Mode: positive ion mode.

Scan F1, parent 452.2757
97.100 8 C7H13+
98.992 6
104.109 6
123.116 6 C9H15+
135.118 7 C10H15+
140.071 5 C7H10NO2+
237.207 7
280.259 16
281.253 11
281.281 6 C19H37O+
311.104 5
311.255 100 C19H35O3+
312.255 36 C18H34NO3+
313.263 8
325.290 6
-> Lipid: LPE 16:1 (C21H42NO7P, [M+H]+). Observed at 5.6 min.

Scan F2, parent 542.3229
104.106 19 C5H14NO+
124.989 3
142.935 5
162.024 3
184.073 100 C5H15NO4P+
185.045 3
185.074 5
311.243 3
423.319 4
441.257 3
441.334 13
442.327 10
443.335 5
457.231 3
459.267 3
459.348 10
460.345 10 C28H46NO4+
524.296 3
-> Fragments are those of a lysophosphatidylcholine. Mass fits LPC 20:5, C28H48NO7P, as [M+H]+. Observed at 5.6 min.

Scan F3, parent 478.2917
95.082 8
107.083 8
109.101 9 C8H13+
123.081 5 C8H11O+
123.116 13 C9H15+
133.102 6 C10H13+
155.009 5 C3H8O5P+
175.142 6
184.069 8
185.134 7
216.069 8
306.275 25
307.283 10
319.264 8 C21H35O2+
337.179 6 C15H30O6P+
337.270 100 C21H37O3+
338.281 16 C17H41NO3P+
383.318 6 C23H43O4+
-> Composition C23H45NO7P+; not identified further. Likely class: Glycerophospholipids. (p = 0.99). Observed at 5.7 min.

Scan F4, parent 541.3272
104.107 40
142.936 2
146.982 20 C2H5NaO4P+
184.074 4
240.107 2
339.288 10
485.261 100 C23H43NaO7P+
486.269 12
504.346 3
-> Composition C27H51NaO7P+; not identified further. Another ion of the same compound would help confirm this. (p = 0.92). Observed at 6.1 min.

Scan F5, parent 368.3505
120.093 4
121.100 4
124.996 3
147.111 4
149.116 3
184.079 6
270.193 5
309.277 100 C20H37O2+
310.254 14
310.285 19
311.276 3
324.324 4
328.048 3
-> Composition C23H46NO2+; not identified further. (p = 0.99). Observed at 6.6 min.

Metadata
Source given for the study: animalia
Instrument: maXis
Preparation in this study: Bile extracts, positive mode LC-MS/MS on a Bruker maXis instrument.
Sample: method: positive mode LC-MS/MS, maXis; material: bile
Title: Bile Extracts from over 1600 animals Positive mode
